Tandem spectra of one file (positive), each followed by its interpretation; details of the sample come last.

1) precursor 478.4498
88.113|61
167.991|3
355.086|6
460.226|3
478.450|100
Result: Unknown. Elutes at 160 s.

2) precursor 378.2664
83.085|14 "C6H11+"
100.112|100 "C6H14N+"
149.021|5
151.099|5
173.116|9 "C9H17O3+"
255.976|3
257.973|5
305.100|7
322.062|3
343.217|7
361.312|16
378.266|86 "C22H36NO4+ precursor"
Result: Ion C22H36NO4+, likely [M+H]+ of C22H35NO4; structure open. Class: Benzene and substituted derivatives. Elutes at 170 s.
Possible structures for C22H35NO4 [M+H]+ (probability): CCCCCCCCOC(=O)c1ccccc1C(=O)OCCN(CC)CC 0.14 | not listed 0.86

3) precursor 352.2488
59.060|4
74.096|100 "C4H12N+"
88.114|4
149.022|8 "C8H5O3+"
279.092|4
317.286|3
335.118|3
335.222|5 "C20H31O4+ (loss of NH3)"
335.287|6
352.246|43 "C20H34NO4+ precursor"
Result: The ion is C20H34NO4+. Elutes at 185 s.

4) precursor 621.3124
213.163|2
215.143|5 "C15H19O+"
223.052|10 "C11H12O3P+"
241.062|2
241.195|2 "C18H25+"
243.175|2 "C17H23O+"
271.206|12 "C19H27O+"
279.115|14
297.125|2
335.178|17
397.062|5 "C17H19O7P2+"
433.156|5 "C19H31O7P2+"
453.124|20 "C21H27O7P2+"
509.186|53 "C25H35O7P2+"
565.250|42 "C29H43O7P2+ (loss of C4H8)"
619.334|2
621.312|100 "C33H51O7P2+ precursor"
Result: Ion C33H51O7P2+, likely [M+H]+ of C33H50O7P2; structure open. Class: Benzene and substituted derivatives. Elutes at 282 s.
Possible structures for C33H50O7P2 [M+H]+ (probability): CC(C)(C)c1ccc(OP2OCC3(CO2)COP(=O)(Oc2ccc(C(C)(C)C)cc2C(C)(C)C)OC3)c(C(C)(C)C)c1 0.30 | CC(C)(C)c1ccc(OP2(=O)OCC3(CO2)COP(=O)(c2ccc(C(C)(C)C)cc2C(C)(C)C)OC3)c(C(C)(C)C)c1 (in silico) 0.04 | not listed 0.66

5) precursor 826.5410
184.073|1
621.490|1
643.471|11
767.464|14 "C43H69NaO8P+ (loss of C3H9N)"
781.555|1
808.587|2
826.540|100 "C46H78NNaO8P+ precursor"
Result: Ion C46H78NNaO8P+, likely [M+Na]+ of C46H78NO8P; structure open. Elutes at 341 s.

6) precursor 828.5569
146.981|1
623.504|1
645.487|13
769.481|16 "C43H71NaO8P+ (loss of C3H9N)"
770.564|1
825.910|1
828.554|100 "C46H80NNaO8P+ precursor"
Result: Ion C46H80NNaO8P+, likely [M+Na]+ of C46H80NO8P; structure open. Class: Glycerophospholipids. Elutes at 354 s.

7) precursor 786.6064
86.097|1 "C5H12N+"
125.000|2 "C2H6O4P+"
184.073|20 "C5H15NO4P+"
184.857|1
184.962|1
185.066|1
185.168|1
504.346|1 "C26H51NO6P+"
522.358|2 "C26H53NO7P+"
603.537|1
784.098|5
786.603|100 "C44H85NO8P+ precursor"
Result: PC 36:2, C44H84NO8P, [M+H]+; phosphatidylcholine by its class-specific fragments. Elutes at 407 s.

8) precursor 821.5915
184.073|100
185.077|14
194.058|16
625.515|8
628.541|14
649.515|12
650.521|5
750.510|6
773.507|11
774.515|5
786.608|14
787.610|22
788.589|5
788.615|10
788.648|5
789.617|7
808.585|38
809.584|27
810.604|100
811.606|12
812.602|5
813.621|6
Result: No annotation. Elutes at 414 s.

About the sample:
Organism or sample type: Mus musculus
Treatment: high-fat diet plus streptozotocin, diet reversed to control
Material: plasma
Time: 24 weeks of age
Strain: C57BL/6
Data set: Metabolomics Workbench ST000676 - GNPS - Effect of high fat diet and streptozotocin treatment on neuropathy
Tags: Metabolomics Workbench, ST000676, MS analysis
